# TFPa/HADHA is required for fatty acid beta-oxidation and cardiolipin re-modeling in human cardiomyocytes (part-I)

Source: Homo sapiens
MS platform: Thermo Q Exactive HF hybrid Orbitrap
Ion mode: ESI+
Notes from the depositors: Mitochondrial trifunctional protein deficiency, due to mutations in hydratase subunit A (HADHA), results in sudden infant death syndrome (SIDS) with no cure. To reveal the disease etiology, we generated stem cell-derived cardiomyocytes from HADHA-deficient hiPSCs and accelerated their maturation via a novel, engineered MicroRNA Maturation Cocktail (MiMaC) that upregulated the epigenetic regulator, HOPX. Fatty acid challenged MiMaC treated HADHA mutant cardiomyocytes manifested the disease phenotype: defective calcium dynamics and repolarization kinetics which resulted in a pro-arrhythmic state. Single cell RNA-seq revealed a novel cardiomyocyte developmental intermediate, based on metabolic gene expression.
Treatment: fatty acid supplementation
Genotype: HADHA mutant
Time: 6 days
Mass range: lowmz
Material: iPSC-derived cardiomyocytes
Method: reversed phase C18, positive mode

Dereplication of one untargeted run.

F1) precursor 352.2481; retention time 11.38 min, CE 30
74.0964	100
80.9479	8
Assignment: Composition C20H34NO4+; not identified further. Confidence 0.91.
Peak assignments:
74.0964: C4H12N+

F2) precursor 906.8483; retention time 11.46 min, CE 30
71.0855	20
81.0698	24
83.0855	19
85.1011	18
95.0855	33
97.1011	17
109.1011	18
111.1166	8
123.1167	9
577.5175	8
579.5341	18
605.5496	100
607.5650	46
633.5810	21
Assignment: triacylglycerol; TG 54:1; C57H108O6; [M+NH4]+.
Peak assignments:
71.0855: C5H11+
81.0698: C6H9+
83.0855: C6H11+
85.1011: C6H13+
95.0855: C7H11+
97.1011: C7H13+
109.1011: C8H13+
111.1166: C8H15+
123.1167: C9H15+
577.5175: C37H69O4+
579.5341: C37H71O4+
605.5496: C39H73O4+
607.5650: C39H75O4+
633.5810: C41H77O4+

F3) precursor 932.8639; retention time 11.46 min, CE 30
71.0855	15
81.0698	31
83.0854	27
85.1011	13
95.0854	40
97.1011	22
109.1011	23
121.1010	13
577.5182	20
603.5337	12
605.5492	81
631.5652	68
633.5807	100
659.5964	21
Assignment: Level 3: TG 56:2 | C59H110O6 | [M+NH4]+.
Peak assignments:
71.0855: C5H11+
81.0698: C6H9+
83.0854: C6H11+
85.1011: C6H13+
95.0854: C7H11+
97.1011: C7H13+
109.1011: C8H13+
121.1010: C9H13+
577.5182: C37H69O4+
603.5337: C39H71O4+
605.5492: C39H73O4+
631.5652: C41H75O4+
633.5807: C41H77O4+
659.5964: C43H79O4+

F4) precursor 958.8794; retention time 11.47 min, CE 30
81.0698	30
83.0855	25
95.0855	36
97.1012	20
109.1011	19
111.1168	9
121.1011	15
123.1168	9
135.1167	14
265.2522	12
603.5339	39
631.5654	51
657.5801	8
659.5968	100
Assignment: Lipid: TG 58:3 (C61H112O6, [M+NH4]+).
Peak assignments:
81.0698: C6H9+
83.0855: C6H11+
95.0855: C7H11+
97.1012: C7H13+
109.1011: C8H13+
111.1168: C8H15+
121.1011: C9H13+
123.1168: C9H15+
135.1167: C10H15+
265.2522: C18H33O+
603.5339: C39H71O4+
631.5654: C41H75O4+
657.5801: C43H77O4+
659.5968: C43H79O4+

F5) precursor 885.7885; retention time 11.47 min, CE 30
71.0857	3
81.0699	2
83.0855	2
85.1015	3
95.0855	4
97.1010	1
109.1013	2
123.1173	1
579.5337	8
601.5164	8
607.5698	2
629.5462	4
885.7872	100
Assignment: Tentative composition C55H106NaO6+.
Peak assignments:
71.0857: C5H11+
81.0699: C6H9+
83.0855: C6H11+
85.1015: C6H13+
95.0855: C7H11+
97.1010: C7H13+
109.1013: C8H13+
123.1173: C9H15+
601.5164: C37H70NaO4+
629.5462: C39H74NaO4+
885.7872: C55H106NaO6+ precursor

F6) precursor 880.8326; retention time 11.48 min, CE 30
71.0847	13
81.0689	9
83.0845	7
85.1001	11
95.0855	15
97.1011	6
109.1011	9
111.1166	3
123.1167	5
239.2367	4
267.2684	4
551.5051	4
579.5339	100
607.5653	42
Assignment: Lipid: TG 52:0 (C55H106O6, [M+NH4]+).
Peak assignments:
71.0847: C5H11+
81.0689: C6H9+
83.0845: C6H11+
95.0855: C7H11+
97.1011: C7H13+
109.1011: C8H13+
123.1167: C9H15+
267.2684: C18H35O+
579.5339: C37H71O4+
607.5653: C39H75O4+

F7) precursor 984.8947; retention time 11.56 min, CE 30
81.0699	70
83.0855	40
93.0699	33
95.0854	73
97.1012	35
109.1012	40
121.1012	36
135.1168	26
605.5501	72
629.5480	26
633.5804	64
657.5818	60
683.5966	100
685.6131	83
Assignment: Level 3: TG 60:4 | C63H114O6 | [M+NH4]+. Only the total of carbons and double bonds is known.
Peak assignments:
81.0699: C6H9+
83.0855: C6H11+
93.0699: C7H9+
95.0854: C7H11+
97.1012: C7H13+
109.1012: C8H13+
121.1012: C9H13+
135.1168: C10H15+
605.5501: C39H73O4+
633.5804: C41H77O4+
657.5818: C43H77O4+
683.5966: C45H79O4+
685.6131: C45H81O4+

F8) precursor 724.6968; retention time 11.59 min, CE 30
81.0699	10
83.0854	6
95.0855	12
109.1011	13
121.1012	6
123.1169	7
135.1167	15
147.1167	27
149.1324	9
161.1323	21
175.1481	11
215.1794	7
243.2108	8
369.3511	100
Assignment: CE 22:1, C49H86O2, [M+NH4]+; cholesteryl ester by its class-specific fragments.
Peak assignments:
81.0699: C6H9+
83.0854: C6H11+
95.0855: C7H11+
109.1011: C8H13+
121.1012: C9H13+
123.1169: C9H15+
135.1167: C10H15+
147.1167: C11H15+
149.1324: C11H17+
161.1323: C12H17+
175.1481: C13H19+
215.1794: C16H23+
243.2108: C18H27+
369.3511: C27H45+

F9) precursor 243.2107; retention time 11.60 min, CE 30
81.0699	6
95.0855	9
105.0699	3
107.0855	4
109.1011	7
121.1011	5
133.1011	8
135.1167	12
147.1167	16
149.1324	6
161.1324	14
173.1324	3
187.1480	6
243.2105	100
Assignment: Composition C18H27+; not identified further. Confidence 1.00.
Peak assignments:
81.0699: C6H9+ (loss of C12H18)
95.0855: C7H11+ (loss of C11H16)
105.0699: C8H9+ (loss of C10H18)
107.0855: C8H11+ (loss of C10H16)
109.1011: C8H13+ (loss of C10H14)
121.1011: C9H13+ (loss of C9H14)
133.1011: C10H13+ (loss of C8H14)
135.1167: C10H15+ (loss of C8H12)
147.1167: C11H15+ (loss of C7H12)
149.1324: C11H17+ (loss of C7H10)
161.1324: C12H17+ (loss of C6H10)
173.1324: C13H17+ (loss of C5H10)
187.1480: C14H19+ (loss of C4H8)
243.2105: C18H27+ precursor

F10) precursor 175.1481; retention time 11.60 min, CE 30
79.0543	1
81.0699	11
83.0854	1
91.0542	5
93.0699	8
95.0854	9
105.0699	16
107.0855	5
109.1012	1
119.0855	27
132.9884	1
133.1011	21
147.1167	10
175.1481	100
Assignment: Composition C13H19+; not identified further. Confidence 1.00.
Peak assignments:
79.0543: C6H7+ (loss of C7H12)
81.0699: C6H9+ (loss of C7H10)
91.0542: C7H7+ (loss of C6H12)
93.0699: C7H9+ (loss of C6H10)
95.0854: C7H11+ (loss of C6H8)
105.0699: C8H9+ (loss of C5H10)
107.0855: C8H11+ (loss of C5H8)
119.0855: C9H11+ (loss of C4H8)
133.1011: C10H13+ (loss of C3H6)
147.1167: C11H15+ (loss of C2H4)
175.1481: C13H19+ precursor

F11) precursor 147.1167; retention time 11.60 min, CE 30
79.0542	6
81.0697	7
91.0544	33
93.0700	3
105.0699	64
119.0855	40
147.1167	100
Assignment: Composition C11H15+; not identified further. Confidence 1.00.
Peak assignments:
79.0542: C6H7+ (loss of C5H8)
81.0697: C6H9+ (loss of C5H6)
91.0544: C7H7+ (loss of C4H8)
93.0700: C7H9+ (loss of C4H6)
105.0699: C8H9+ (loss of C3H6)
119.0855: C9H11+ (loss of C2H4)
147.1167: C11H15+ precursor

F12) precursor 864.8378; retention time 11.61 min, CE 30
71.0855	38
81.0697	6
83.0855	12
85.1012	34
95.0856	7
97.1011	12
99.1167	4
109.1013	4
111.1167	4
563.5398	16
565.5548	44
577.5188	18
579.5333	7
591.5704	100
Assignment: C55H110NO5+; most likely C55H106O5 as [M+NH4]+. No structure assigned. Confidence 0.99.
Peak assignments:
71.0855: C5H11+
81.0697: C6H9+
83.0855: C6H11+
85.1012: C6H13+
95.0856: C7H11+
97.1011: C7H13+
99.1167: C7H15+
109.1013: C8H13+
111.1167: C8H15+
563.5398: C37H71O3+
565.5548: C37H73O3+
579.5333: C37H71O4+
591.5704: C39H75O3+

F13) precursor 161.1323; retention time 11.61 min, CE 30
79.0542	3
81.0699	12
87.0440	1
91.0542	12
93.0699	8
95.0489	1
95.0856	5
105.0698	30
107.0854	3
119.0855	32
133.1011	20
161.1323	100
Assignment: Composition C12H17+; not identified further. Confidence 0.99.
Peak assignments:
79.0542: C6H7+ (loss of C6H10)
81.0699: C6H9+ (loss of C6H8)
91.0542: C7H7+ (loss of C5H10)
93.0699: C7H9+ (loss of C5H8)
95.0856: C7H11+ (loss of C5H6)
105.0698: C8H9+ (loss of C4H8)
107.0854: C8H11+ (loss of C4H6)
119.0855: C9H11+ (loss of C3H6)
133.1011: C10H13+ (loss of C2H4)
161.1323: C12H17+ precursor

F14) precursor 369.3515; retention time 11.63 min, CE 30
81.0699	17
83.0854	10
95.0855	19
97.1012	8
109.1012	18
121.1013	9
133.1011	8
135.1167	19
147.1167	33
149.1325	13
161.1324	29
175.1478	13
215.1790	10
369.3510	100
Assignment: Composition C27H45+; not identified further. Confidence 1.00.
Peak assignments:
81.0699: C6H9+
83.0854: C6H11+
95.0855: C7H11+
97.1012: C7H13+
109.1012: C8H13+
121.1013: C9H13+
133.1011: C10H13+
135.1167: C10H15+
147.1167: C11H15+
149.1325: C11H17+
161.1324: C12H17+
175.1478: C13H19+ (loss of C14H26)
215.1790: C16H23+ (loss of C11H22)
369.3510: C27H45+ precursor

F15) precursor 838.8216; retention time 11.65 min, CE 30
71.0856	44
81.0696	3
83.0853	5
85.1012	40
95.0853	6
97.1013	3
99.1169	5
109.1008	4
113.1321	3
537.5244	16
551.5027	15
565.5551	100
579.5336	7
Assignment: C53H108NO5+; most likely C53H104O5 as [M+NH4]+. No structure assigned. Confidence 0.98.
Peak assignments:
71.0856: C5H11+
83.0853: C6H11+
85.1012: C6H13+
95.0853: C7H11+
99.1169: C7H15+
537.5244: C35H69O3+
565.5551: C37H73O3+

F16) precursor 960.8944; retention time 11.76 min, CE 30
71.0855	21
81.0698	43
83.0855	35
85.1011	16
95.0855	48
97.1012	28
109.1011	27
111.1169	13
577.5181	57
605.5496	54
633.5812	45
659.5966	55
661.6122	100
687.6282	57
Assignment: Lipid: TG 58:2 (C61H114O6, [M+NH4]+). Sum composition; the individual chains are not resolved.
Peak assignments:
71.0855: C5H11+
81.0698: C6H9+
83.0855: C6H11+
85.1011: C6H13+
95.0855: C7H11+
97.1012: C7H13+
109.1011: C8H13+
111.1169: C8H15+
577.5181: C37H69O4+
605.5496: C39H73O4+
633.5812: C41H77O4+
659.5966: C43H79O4+
661.6122: C43H81O4+
687.6282: C45H83O4+

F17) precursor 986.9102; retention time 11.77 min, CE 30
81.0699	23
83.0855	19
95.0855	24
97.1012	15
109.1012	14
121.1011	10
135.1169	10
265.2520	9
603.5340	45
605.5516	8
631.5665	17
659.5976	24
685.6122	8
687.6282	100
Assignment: triacylglycerol; TG 60:3; C63H116O6; [M+NH4]+.
Peak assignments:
81.0699: C6H9+
83.0855: C6H11+
95.0855: C7H11+
97.1012: C7H13+
109.1012: C8H13+
121.1011: C9H13+
135.1169: C10H15+
265.2520: C18H33O+
603.5340: C39H71O4+
605.5516: C39H73O4+
631.5665: C41H75O4+
659.5976: C43H79O4+
685.6122: C45H81O4+
687.6282: C45H83O4+

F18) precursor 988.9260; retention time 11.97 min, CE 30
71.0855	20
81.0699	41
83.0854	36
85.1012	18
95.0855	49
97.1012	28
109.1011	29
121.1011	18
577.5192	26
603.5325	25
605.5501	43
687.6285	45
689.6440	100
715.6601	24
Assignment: triacylglycerol; TG 60:2; C63H118O6; [M+NH4]+.
Peak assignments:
71.0855: C5H11+
81.0699: C6H9+
83.0854: C6H11+
85.1012: C6H13+
95.0855: C7H11+
97.1012: C7H13+
109.1011: C8H13+
121.1011: C9H13+
577.5192: C37H69O4+
605.5501: C39H73O4+
687.6285: C45H83O4+
689.6440: C45H85O4+
715.6601: C47H87O4+

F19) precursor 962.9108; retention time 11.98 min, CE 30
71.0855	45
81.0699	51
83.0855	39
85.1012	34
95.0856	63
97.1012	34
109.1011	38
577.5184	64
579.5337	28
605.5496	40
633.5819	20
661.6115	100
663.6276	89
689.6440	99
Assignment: Lipid: TG 58:1 (C61H116O6, [M+NH4]+).
Peak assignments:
71.0855: C5H11+
81.0699: C6H9+
83.0855: C6H11+
85.1012: C6H13+
95.0856: C7H11+
97.1012: C7H13+
109.1011: C8H13+
577.5184: C37H69O4+
579.5337: C37H71O4+
605.5496: C39H73O4+
633.5819: C41H77O4+
661.6115: C43H81O4+
663.6276: C43H83O4+
689.6440: C45H85O4+

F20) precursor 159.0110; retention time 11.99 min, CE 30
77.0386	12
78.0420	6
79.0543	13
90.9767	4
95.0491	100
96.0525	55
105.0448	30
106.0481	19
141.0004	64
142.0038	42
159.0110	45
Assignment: [M+H]+ of C6H6O3S: Benzenesulfonic acid, O=S(=O)(O)c1ccccc1. Class: Benzene and substituted derivatives. Confidence 0.96.
Peak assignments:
77.0386: C6H5+ phenyl
79.0543: C6H7+ from *c1ccccc1
95.0491: C6H7O+ (loss of O2S)
141.0004: C6H5O2S+ (loss of H2O)
159.0110: C6H7O3S+ precursor
Possible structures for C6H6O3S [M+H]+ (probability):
Benzenesulfonic acid, O=S(=O)(O)c1ccccc1: 96%
not listed: 4%

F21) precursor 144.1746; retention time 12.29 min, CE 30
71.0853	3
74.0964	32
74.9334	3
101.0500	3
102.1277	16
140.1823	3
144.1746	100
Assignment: Composition C9H22N+; not identified further. Confidence 1.00.
Peak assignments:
71.0853: C5H11+ (loss of C4H11N)
74.0964: C4H12N+ (loss of C5H10)
102.1277: C6H16N+ (loss of C3H6)
144.1746: C9H22N+ precursor

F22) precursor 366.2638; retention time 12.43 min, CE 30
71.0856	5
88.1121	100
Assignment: Composition C21H36NO4+; not identified further. Confidence 0.91.
Peak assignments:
71.0856: C5H11+
88.1121: C5H14N+

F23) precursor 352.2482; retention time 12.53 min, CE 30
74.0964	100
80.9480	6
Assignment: Composition C20H34NO4+; not identified further. Confidence 0.91.
Peak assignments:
74.0964: C4H12N+

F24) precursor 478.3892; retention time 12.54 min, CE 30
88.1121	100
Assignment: Composition C29H52NO4+; not identified further. Class: Steroids and steroid derivatives. Confidence 0.92.
Peak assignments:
88.1121: C5H14N+

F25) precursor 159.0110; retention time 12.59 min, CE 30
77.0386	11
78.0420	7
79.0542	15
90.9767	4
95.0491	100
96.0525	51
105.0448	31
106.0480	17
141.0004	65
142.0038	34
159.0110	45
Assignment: [M+H]+ of C6H6O3S: Benzenesulfonic acid, O=S(=O)(O)c1ccccc1. Confidence 0.96.
Peak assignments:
77.0386: C6H5+ phenyl
79.0542: C6H7+ from *c1ccccc1
95.0491: C6H7O+ (loss of O2S)
141.0004: C6H5O2S+ (loss of H2O)
159.0110: C6H7O3S+ precursor
Possible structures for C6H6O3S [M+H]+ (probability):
Benzenesulfonic acid, O=S(=O)(O)c1ccccc1: 96%
not listed: 4%

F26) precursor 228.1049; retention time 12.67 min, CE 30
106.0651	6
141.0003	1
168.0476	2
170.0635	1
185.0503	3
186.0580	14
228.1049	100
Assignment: Formula C11H17NO2S ([M+H]+), rings plus double bonds: 4. No structure assigned.
Peak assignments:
106.0651: C7H8N+ (loss of C4H10O2S)
168.0476: C8H10NOS+ (loss of C3H8O)
170.0635: C8H12NOS+ (loss of C3H6O)
185.0503: C8H11NO2S+•
186.0580: C8H12NO2S+ (loss of C3H6)
228.1049: C11H18NO2S+ precursor

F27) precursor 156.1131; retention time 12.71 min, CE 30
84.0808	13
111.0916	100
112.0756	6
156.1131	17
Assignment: C7H14N3O+; most likely C7H13N3O as [M+H]+. No structure assigned. Confidence 0.71.
Peak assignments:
84.0808: C5H10N+ (loss of C2H4N2O)
111.0916: C6H11N2+ (loss of CH3NO)
112.0756: C6H10NO+ (loss of CH4N2)
156.1131: C7H14N3O+ precursor

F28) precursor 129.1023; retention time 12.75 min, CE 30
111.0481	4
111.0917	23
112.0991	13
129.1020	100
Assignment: Composition C6H13N2O+; not identified further. Confidence 0.99.
Peak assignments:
111.0917: C6H11N2+ (loss of H2O)
129.1020: C6H13N2O+ precursor

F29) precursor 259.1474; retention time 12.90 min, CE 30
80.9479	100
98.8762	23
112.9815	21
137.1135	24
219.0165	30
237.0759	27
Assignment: Not annotated.

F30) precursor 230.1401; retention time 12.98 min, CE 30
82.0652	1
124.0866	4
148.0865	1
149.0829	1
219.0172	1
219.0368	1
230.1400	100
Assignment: Composition C12H16N5+; not identified further. Confidence 0.94.
Peak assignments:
82.0652: C5H8N+ (loss of C7H8N4)
124.0866: C6H10N3+ (loss of C6H6N2)
148.0865: C8H10N3+ (loss of C4H6N2)
149.0829: C7H9N4+ (loss of C5H7N)
230.1400: C12H16N5+ precursor
